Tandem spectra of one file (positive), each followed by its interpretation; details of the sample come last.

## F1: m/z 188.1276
171.1226 12
170.1167 9 C9H16NO2+ (H2O lost)
160.0404 10
156.1029 36 C8H14NO2+ (CH4O lost)
148.9987 9
141.1111 8
140.1061 10 C8H14NO+ (CH4O2 lost)
138.0904 100 C8H12NO+ (CH6O2 lost)
126.0948 10
123.0684 18 C7H9NO+•
118.0423 8
112.0749 17 C6H10NO+ (C3H8O2 lost)
111.0690 7
110.0962 57 C7H12N+ (C2H6O3 lost)
110.0606 48 C6H8NO+ (C3H10O2 lost)
109.0646 8 C7H9O+ (C2H9NO2 lost)
108.0817 18 C7H10N+ (C2H8O3 lost)
105.0700 13 C8H9+ (CH9NO3 lost)
104.0524 8
99.9602 8
98.0552 14
96.0809 16 C6H10N+ (C3H8O3 lost)
96.0453 35 C5H6NO+ (C4H12O2 lost)
95.0760 15
94.0660 19 C6H8N+ (C3H10O3 lost)
93.0712 11
91.0538 12 C7H7+ (C2H11NO3 lost)
77.8842 9
Best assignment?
C9H18NO3+; most likely C9H17NO3 as [M+H]+. No structure assigned. Estimated probability 0.91. RT = 3.2 min

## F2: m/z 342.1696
342.1681 7 precursor
340.1934 8
340.1553 6
298.1169 10
297.1113 35 C18H17O4+ (C2H7N lost)
287.1446 8
282.0887 11 C17H14O4+•
277.1541 7
266.0884 13
265.0854 100 C17H13O3+ (C3H11NO lost)
250.0583 8
237.0912 27 C16H13O2+
233.0602 19
228.1030 7 C14H14NO2+
224.1300 6
223.0667 6
222.0705 6
214.1225 10 C14H16NO+
205.0656 10
200.1040 10
188.0704 7 C11H10NO2+
180.0710 6
179.0858 6 C14H11+
178.0905 6
146.0587 6
120.0800 6 C8H10N+
116.0709 12 C5H10NO2+
110.0717 8
Best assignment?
Composition C20H24NO4+; not identified further. Likely class: Aporphines. Estimated probability 1.00. RT = 3.3 min

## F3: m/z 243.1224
213.1013 4
196.0931 4
195.0924 7
189.0890 7
179.1066 35 C11H15O2+ (CH2O2 + H2O lost)
169.0831 4
168.0813 11
165.0907 23 C10H13O2+ (C2H6O3 lost)
163.1106 5
162.0997 4
161.0957 32 C11H13O+ (CH6O4 lost)
155.0715 4
147.0809 15 C10H11O+ (C2H8O4 lost)
143.0857 6 C11H11+
138.0999 8
137.0963 69 C9H13O+
134.1037 5
133.1014 40 C10H13+
133.0648 5 C9H9O+
128.0614 6
125.0591 10 C7H9O2+
121.1008 4
120.0892 8
119.0863 100 C9H11+
117.0706 14 C9H9+
115.0557 4
105.0704 12 C8H9+
91.0553 17 C7H7+
Which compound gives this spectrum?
C12H19O5+; most likely C12H18O5 as [M+H]+. No structure assigned. Estimated probability 0.96. RT = 3.5 min

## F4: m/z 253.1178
253.1158 3 precursor
236.1095 14
235.1072 100 C12H15N2O3+ (H2O lost)
217.0956 17
208.1158 8
207.1120 55 C11H15N2O2+ (CH2O2 lost)
193.0963 9 C10H13N2O2+ (C2H4O2 lost)
191.1179 3
190.1078 3
189.1014 16 C11H13N2O+ (CH2O2 + H2O lost)
176.0912 3
175.0863 14 C10H11N2O+ (C2H6O3 lost)
165.1009 12
163.1202 4
162.1127 15
161.1073 85 C10H13N2+ (C2H4O4 lost)
160.0991 3
152.1073 3
148.0969 9
147.0919 74 C9H11N2+
146.0850 6
145.0765 4 C9H9N2+
144.0809 3
133.0763 7 C8H9N2+
132.0672 6
119.0580 3
106.0654 3
105.0709 2
Which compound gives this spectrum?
C12H17N2O4+; most likely C12H16N2O4 as [M+H]+. No structure assigned. Estimated probability 0.99. RT = 3.5 min.
Chance of each structure for C12H16N2O4 [M+H]+: 43% 3-ethyl-2,5-pyrazinedipropanoic acid, CCc1nc(CCC(=O)O)cnc1CCC(=O)O; 11% Cc1nc(CCC(=O)O)c(C)nc1CCC(=O)O; 3% O=C(O)CCCc1cnc(CCCC(=O)O)cn1 (in silico); 43% other

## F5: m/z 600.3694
511.3214 12 C24H43N6O6+ (C3H7NO2 lost)
483.3254 14
412.2546 13 C19H34N5O5+
398.2364 13 C13H32N7O7+
384.2591 8
370.2445 12
359.2283 15 C16H31N4O5+
341.2173 19
313.2221 24
310.2098 10
299.1704 30
296.1940 8 C10H26N5O5+
270.1804 16 C13H24N3O3+
260.1574 8
243.1526 9
242.1487 98
228.1329 29
215.1382 9 C10H19N2O3+
211.1787 10
203.1388 17 C9H19N2O3+
197.1299 15
182.0789 14
172.1156 14
171.1125 100 C8H15N2O2+
164.0715 15 C9H10NO2+
144.1178 10
143.1176 69 C7H15N2O+
136.0756 8 C8H10NO+
What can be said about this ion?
C27H50N7O8+; most likely C27H49N7O8 as [M+H]+. No structure assigned. Estimated probability 0.91. RT = 4.1 min

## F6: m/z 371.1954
371.1961 100 precursor
369.1811 1
353.1845 2 C21H25N2O3+ (H2O lost)
325.1864 1
311.1784 1
272.1458 6
271.1432 38 C16H19N2O2+
270.1502 1
254.1318 1
253.1325 5 C16H17N2O+
246.1208 1
228.0649 1
210.1093 2
209.1071 4 C14H13N2+
207.0826 1
200.0764 1
197.1068 1
195.1475 1
183.0908 1
182.0839 2
180.0993 1
172.0916 1
171.0914 6 C11H11N2+
158.0985 1
156.0807 1
132.0811 1
120.0816 1
101.0601 2 C5H9O2+
Annotation?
C21H27N2O4+; most likely C21H26N2O4 as [M+H]+. No structure assigned. Estimated probability 0.85. RT = 4.3 min

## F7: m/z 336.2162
336.2158 100 precursor
318.2056 11 C19H28NO3+ (H2O lost)
300.1943 12 C19H26NO2+ (2 H2O lost)
293.1177 4
289.1543 6
288.1889 5
283.1898 8 C16H27O4+ (C3H3N lost)
282.1822 24 C16H26O4+•
274.1821 5
270.1838 16 C18H24NO+ (CH6O3 lost)
244.1631 6
232.1692 6 C15H22NO+
194.1172 5 C11H16NO2+
194.0821 5 C10H12NO3+
181.1031 7
180.1013 44 C10H14NO2+
166.0876 8
164.0705 16 C9H10NO2+
156.1021 7 C8H14NO2+
152.0722 7
148.0760 7 C9H10NO+
146.0988 6
136.0766 8 C8H10NO+
134.0931 4
124.0739 6
122.0602 6 C7H8NO+
120.0797 8
91.0539 8 C7H7+
Identity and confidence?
C19H30NO4+; most likely C19H29NO4 as [M+H]+. No structure assigned. Estimated probability 0.82. RT = 4.3 min

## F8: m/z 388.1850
388.1862 100
386.1830 16
371.1590 19 C20H23N2O5+ (NH3 lost)
370.1724 11
317.1624 15 C18H23NO4+•
286.1082 18 C16H16NO4+
267.1485 16 C17H19N2O+
259.0948 18
256.1187 16 C12H18NO5+
255.1139 20 C15H15N2O2+
253.1587 14 C18H21O+
251.0937 15 C16H13NO2+•
246.1128 12 C14H16NO3+
233.0886 14
230.1387 14 C11H20NO4+
214.1222 17 C14H16NO+
210.1124 13 C11H16NO3+
209.1092 18
191.0697 99 C11H11O3+
180.1018 31 C10H14NO2+
163.0761 13 C10H11O2+
159.0897 13
152.0656 15 C3H10N3O4+
135.0823 13
134.0656 15
133.0650 48 C9H9O+
112.0859 13 C5H10N3+
108.0819 12
Identity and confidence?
Ion formula probably C20H26N3O5+. Estimated probability 0.83. RT = 4.4 min

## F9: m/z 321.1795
321.1777 47 precursor
304.1514 41
276.1575 36
276.1210 54
275.1144 32 C15H17NO4+•
248.1242 18
246.1122 37 C14H16NO3+ (C3H9NO lost)
245.1608 22
244.1322 49 C15H18NO2+ (C2H7NO2 lost)
233.0986 20
232.0961 69 C13H14NO3+ (C4H11NO lost)
230.1163 45 C14H16NO2+ (C3H9NO2 lost)
216.1384 25 C14H18NO+
216.1011 20 C13H14NO2+
211.0741 28 C14H11O2+
202.1215 20 C13H16NO+
196.0961 51 C10H14NO3+
180.1021 100 C10H14NO2+
168.1012 48 C9H14NO2+
166.0855 37 C9H12NO2+
150.0905 16 C9H12NO+
150.0544 22 C8H8NO2+
140.0720 16
138.0919 75 C8H12NO+
136.0774 18
124.0756 29 C7H10NO+
122.0598 26 C7H8NO+
108.0805 76 C7H10N+
Identity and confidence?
Ion formula probably C17H25N2O4+. Estimated probability 0.88. RT = 4.5 min

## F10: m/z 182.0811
180.0970 6
164.0664 5
162.0940 5
161.0998 5
153.0317 5
150.0306 5
143.0850 5
140.0666 8
137.0795 11
136.0765 100 C8H10NO+ (CH2O2 lost)
132.0783 5
123.1034 5
122.0593 15 C7H8NO+ (C2H4O2 lost)
121.0868 18
120.9905 5
120.0818 19 C8H10N+ (CH2O3 lost)
119.0717 6
118.0641 5
113.9638 5
110.0920 5
108.0828 9
108.0493 7
107.0719 9
104.9252 6
100.9305 5
95.9307 6
93.0631 6
91.0559 15
Identity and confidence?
C9H12NO3+; most likely C9H11NO3 as [M+H]+. No structure assigned. Estimated probability 0.90. RT = 4.5 min

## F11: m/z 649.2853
635.3013 38
632.2782 29
631.2709 53
613.2608 21
605.2944 24 C33H41N4O7+ (CO2 lost)
510.2200 55
490.1953 53 C27H28N3O6+
485.2502 41
484.2371 20 C33H30N3O+
478.1931 27 C23H30N2O9+•
466.1982 28 C25H28N3O6+
465.2193 26
464.2174 100 C26H30N3O5+
359.1607 44 C19H23N2O5+
343.1304 25 C18H19N2O5+
339.1296 19 C14H19N4O6+
337.1181 61 C19H17N2O4+
327.1332 22 C18H19N2O4+
325.1174 58 C18H17N2O4+
315.1323 55 C17H19N2O4+
311.1371 25
305.1857 65 C17H25N2O3+
299.1365 79
297.1203 33 C12H17N4O5+
285.1204 26 C11H17N4O5+
182.0799 27 C7H10N4O2+•
180.1022 62 C10H14NO2+
166.0860 79 C9H12NO2+
What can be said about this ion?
C34H41N4O9+; most likely C34H40N4O9 as [M+H]+. No structure assigned. Likely class: Tetrapyrroles and derivatives. Estimated probability 0.97. RT = 4.6 min.
Chance of each structure for C34H40N4O9 [M+H]+: 12% CC1=C(CCO)C(=O)NC1Cc1[nH]c(C2c3[nH]c(Cc4[nH]c(C=O)c(C)c4CCO)c(C)c3C(=O)C2C(=O)O)c(CCC(=O)O)c1C (in silico); 88% other

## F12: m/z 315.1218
279.1024 12 C18H15O3+ (2 H2O lost)
277.0829 4
264.0779 5
261.0915 6 C18H13O2+ (3 H2O lost)
256.0717 5
251.1046 5
249.0909 4
243.0844 4
233.0926 4
207.0633 4
194.0773 4
175.0730 4
165.0544 7 C9H9O3+
161.0609 11
155.0595 7
152.0678 4
149.0587 10 C9H9O2+
147.0446 4 C9H7O2+
146.0699 9
145.0656 35 C10H9O+
137.0594 7 C8H9O2+
134.0682 8
133.0648 100 C9H9O+
131.0482 4 C9H7O+
123.0438 27 C7H7O2+
107.0497 26 C7H7O+
105.0702 12 C8H9+
103.0561 5
What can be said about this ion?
C18H19O5+; most likely C18H18O5 as [M+H]+. No structure assigned. Estimated probability 0.92. RT = 4.8 min.
Chance of each structure for C18H18O5 [M+H]+: 21% 5-Hydroxyenterolactone, O=C1OCC(Cc2cccc(O)c2)C1Cc1cc(O)cc(O)c1; 10% 4'-Hydroxyenterolactone, O=C1OCC(Cc2ccc(O)c(O)c2)C1Cc1cccc(O)c1; 8% 4-Hydroxyenterolactone, O=C1OCC(Cc2cccc(O)c2)C1Cc1ccc(O)c(O)c1; 4% 2-Hydroxyenterolactone, O=C1OCC(Cc2cccc(O)c2)C1Cc1cccc(O)c1O; 4% 6-Hydroxyenterolactone, O=C1OCC(Cc2cccc(O)c2)C1Cc1cc(O)ccc1O; 53% other

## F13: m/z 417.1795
315.1693 5
295.1157 13
294.1126 50 C18H16NO3+
275.1386 8 C15H19N2O3+
272.1273 6 C16H18NO3+
248.1045 4
236.1074 5 C16H14NO+
234.1474 23
234.0905 21 C16H12NO+
216.1015 4
205.0960 8 C11H13N2O2+
189.0721 14
188.0698 100 C11H10NO2+
182.1111 4
180.1017 15 C10H14NO2+
174.1286 10 C12H16N+
168.1005 4
164.0696 4
147.0617 4
146.0597 19 C9H8NO+
144.0790 6
133.0640 4 C9H9O+
131.0675 7
130.0656 38 C9H8N+
126.0919 4
120.0841 5
108.0530 6
107.0497 70 C7H7O+
What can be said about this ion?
C25H25N2O4+; most likely C25H24N2O4 as [M+H]+. No structure assigned. Estimated probability 0.96. RT = 4.8 min

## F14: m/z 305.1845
305.1853 5 precursor
246.1696 6
245.1637 19 C15H21N2O+ (C2H4O2 lost)
232.1537 4
217.1700 4
181.1041 7
180.1026 100 C10H14NO2+
174.0955 3
168.1022 4 C9H14NO2+
167.0927 5
166.0858 13 C9H12NO2+
162.0902 8
150.0896 6
148.0736 5
147.0826 4
145.0891 3
145.0635 3
139.0957 4
138.0915 19 C8H12NO+
136.0739 3
124.0764 15 C7H10NO+
122.0588 4
121.0891 8
120.0805 16 C8H10N+
110.0982 4
108.0812 14 C7H10N+
107.0498 4 C7H7O+
95.0876 3
Best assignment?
Composition C17H25N2O3+; not identified further. Estimated probability 0.98. RT = 4.9 min

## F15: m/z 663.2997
663.2991 23 precursor
633.2847 22
632.2784 37
631.2728 90 C34H39N4O8+ (CH4O lost)
613.2663 19 C34H37N4O7+ (CH6O2 lost)
523.2299 18
522.2242 40
493.2171 14 C24H33N2O9+
492.2102 22
491.2022 26 C24H31N2O9+
490.1947 71
479.2015 14 C23H31N2O9+
478.1966 28 C26H28N3O6+
466.1957 28 C25H28N3O6+
462.2007 15 C26H28N3O5+
450.2001 50
385.1404 16 C20H21N2O6+
339.1317 26
338.1213 26
337.1176 93 C19H17N2O4+
326.1202 20
325.1171 100 C18H17N2O4+
307.1593 21 C11H23N4O6+
204.0638 33
180.1022 19 C10H14NO2+
166.0870 62 C9H12NO2+
138.0937 22
136.0753 23 C8H10NO+
Which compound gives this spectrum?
C35H43N4O9+; most likely C35H42N4O9 as [M+H]+. No structure assigned. Likely class: Tetrapyrroles and derivatives. Estimated probability 0.95. RT = 5.0 min.
Chance of each structure for C35H42N4O9 [M+H]+: 22% COC(=O)C1C(=O)c2c([nH]c(Cc3[nH]c(C=O)c(C)c3CCO)c2C)C1c1[nH]c(CC2NC(=O)C(CCO)=C2C)c(C)c1CCC(=O)O (in silico); 78% other

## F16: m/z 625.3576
625.3574 2 precursor
623.0309 4
622.0286 12
595.3380 6
594.3350 25
593.3332 70 C33H45N4O6+ (CH4O lost)
592.3183 1
591.3137 2
540.0063 2
500.2722 1
470.2550 6
469.2528 31
468.2492 100 C26H34N3O5+
467.2378 4
466.2323 7 C26H32N3O5+
450.2368 1
373.1730 1
345.1756 8
344.1728 39 C19H24N2O4+•
343.1646 13 C19H23N2O4+
330.1524 1
329.1488 5 C18H21N2O4+
303.1695 1
302.1565 2
301.1540 11 C17H21N2O3+
289.1542 2
285.1591 1
180.1015 2
What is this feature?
C34H49N4O7+; most likely C34H48N4O7 as [M+H]+. No structure assigned. Estimated probability 0.94. RT = 5.1 min

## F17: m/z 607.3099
590.3002 21
589.3002 49 C33H41N4O6+ (H2O lost)
587.2834 10
572.2776 7 C33H38N3O6+ (H2O + NH3 lost)
571.2852 8
484.2453 11
480.2104 8 C26H30N3O6+
468.2418 8
466.2273 31
465.2227 66
464.2152 89 C26H30N3O5+
462.2040 8
447.2128 11 C23H31N2O7+
422.2390 7
421.2349 15
406.2108 19 C24H28N3O3+
405.1982 12
392.1940 20 C20H28N2O6+•
348.2050 20
346.1900 8 C22H24N3O+
317.1475 9
304.1718 7
303.1689 51 C17H23N2O3+
301.1540 27 C17H21N2O3+
299.1377 32 C17H19N2O3+
182.0806 7 C9H12NO3+
181.1046 9
180.1017 100 C10H14NO2+
What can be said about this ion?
C33H43N4O7+; most likely C33H42N4O7 as [M+H]+. No structure assigned. Likely class: Tetrapyrroles and derivatives. Estimated probability 0.91. RT = 5.8 min

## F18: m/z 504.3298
504.3314 35 precursor
487.3163 7
486.3215 11 C29H44NO5+ (H2O lost)
446.3132 12
445.3147 28
444.3091 90 C27H42NO4+ (C2H4O2 lost)
427.3045 9 C24H43O6+ (C5H3N lost)
426.2952 20 C24H42O6+•
415.2856 10 C26H39O4+ (C3H7NO2 lost)
383.2986 9
357.2749 8
345.2742 8
274.2224 21
273.2201 100 C19H29O+
256.2146 12
255.2086 25
213.1676 6
196.0974 18 C10H14NO3+
193.0860 6 C11H13O3+
192.1000 12
179.0689 7
161.1331 42 C12H17+
159.1174 8 C12H15+
147.1165 12 C11H15+
145.1002 7 C11H13+
135.1162 7 C10H15+
119.0884 11
100.0411 7
Best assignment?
C29H46NO6+; most likely C29H45NO6 as [M+H]+. No structure assigned. Likely class: Steroids and steroid derivatives. Estimated probability 0.94. RT = 6.2 min.
Chance of each structure for C29H45NO6 [M+H]+: 11% CC(=O)OC1CC(C(=O)O)CNC12OC1CC3C4CCC5CC(O)CCC5(C)C4CCC3(C)C1C2C (in silico); 89% other

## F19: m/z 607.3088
485.2458 14
484.2421 38 C26H34N3O6+
481.1351 5
480.1271 10
468.2494 4
464.2230 3
347.1600 3
331.1635 11
318.1528 4
317.1482 12 C17H21N2O4+
305.1483 9 C16H21N2O4+
303.1636 5
302.1569 22
301.1534 100 C17H21N2O3+
300.1223 3
299.1394 4
293.1849 16 C16H25N2O3+
291.1678 4
287.1382 6 C16H19N2O3+
275.1750 5 C16H23N2O2+
273.1544 4
181.1061 5
180.1014 31 C10H14NO2+
168.1009 16
166.0855 7 C9H12NO2+
150.0919 7 C9H12NO+
148.0761 3
126.0905 3
Identity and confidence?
C33H43N4O7+; most likely C33H42N4O7 as [M+H]+. No structure assigned. Likely class: Tetrapyrroles and derivatives. Estimated probability 0.97. RT = 6.3 min.
Chance of each structure for C33H42N4O7 [M+H]+: 5% C=CC1=C(C)C(Cc2[nH]c(Cc3[nH]c(C=C4NC(=O)C(C)C4CC)c(C)c3CC(O)C(=O)O)c(CCC(=O)O)c2C)NC1=O; 4% C=CC1=C(C)C(Cc2[nH]c(Cc3[nH]c(C=C4NC(=O)C(C)C4CCO)c(C)c3CCC(=O)O)c(CCC(=O)O)c2C)NC1=O; 3% C=CC1=C(C)C(Cc2[nH]c(Cc3[nH]c(CC4NC(=O)C(C)=C4C(C)O)c(C)c3CCC(=O)O)c(CCC(=O)O)c2C)NC1=O (in silico); 88% other

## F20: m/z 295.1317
295.1315 3 precursor
262.0932 1
247.0720 1
188.0826 3
187.0758 7 C12H11O2+
174.0619 3
173.0590 13 C11H9O2+
172.0821 2
171.0801 9 C12H11O+
169.0645 1
150.0626 3
149.0595 23 C9H9O2+
148.0836 2
147.0803 31 C10H11O+
145.0647 7 C10H9O+
133.0649 4
132.0549 1
131.0499 2
122.0686 7
121.0652 90 C8H9O+
119.0869 2
117.0728 1
108.0810 2
108.0533 5
107.0500 100 C7H7O+
103.0545 8 C8H7+
93.0707 3
91.0552 3
Annotation?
Composition C19H19O3+; not identified further. Estimated probability 1.00. RT = 6.4 min

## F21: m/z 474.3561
474.3557 43 precursor
457.3577 5
456.3432 20
416.3355 6
415.3369 38
414.3342 100 C27H44NO2+ (C2H4O2 lost)
397.3233 10
396.3250 16 C27H42NO+ (C2H6O3 lost)
386.3073 11 C25H40NO2+ (C4H8O2 lost)
385.3082 27 C26H41O2+ (C3H7NO2 lost)
357.2766 6 C24H37O2+
274.2229 30
273.2203 81 C19H29O+
256.2137 5
255.2090 31
215.1793 5 C16H23+
201.1645 7 C15H21+
199.1478 6 C15H19+
180.1018 6 C10H14NO2+
163.1121 12 C11H15O+
161.1330 27 C12H17+
149.0955 32 C10H13O+
147.1165 8 C11H15+
145.1011 8 C11H13+
140.1052 6
135.1158 6
131.0845 8 C10H11+
107.0854 5 C8H11+
Which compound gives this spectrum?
Composition C29H48NO4+; not identified further. Estimated probability 0.99. RT = 6.5 min

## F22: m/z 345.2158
345.2155 43 precursor
327.2058 5 C20H27N2O2+ (H2O lost)
299.2076 5
287.2088 5
286.1994 16
285.1949 100 C18H25N2O+ (C2H4O2 lost)
284.1992 49 C19H26NO+ (CH3NO2 lost)
240.2296 10
219.0762 22 C11H11N2O3+
216.0642 13 C12H10NO3+
207.0721 7
206.0681 18 C10H10N2O3+•
205.0601 5 C10H9N2O3+
201.0642 7
199.0867 6 C12H11N2O+
198.0881 5
187.0860 10 C11H11N2O+
185.0738 13
184.0738 20
173.0711 6 C10H9N2O+
172.0393 8 C10H6NO2+
170.0603 11 C11H8NO+
162.0542 8 C9H8NO2+
161.0702 14 C9H9N2O+
160.0629 6
147.0561 18 C8H7N2O+
146.0599 36 C9H8NO+
144.0447 6 C9H6NO+
Best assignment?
C20H29N2O3+; most likely C20H28N2O3 as [M+H]+. No structure assigned. Estimated probability 0.84. RT = 7.0 min

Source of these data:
Source: Homo sapiens
Acquired on: maXis
Preparation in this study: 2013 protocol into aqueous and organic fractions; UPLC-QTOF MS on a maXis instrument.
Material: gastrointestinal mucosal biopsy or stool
Method: aqueous extract, maXis
Data set: Human dataset
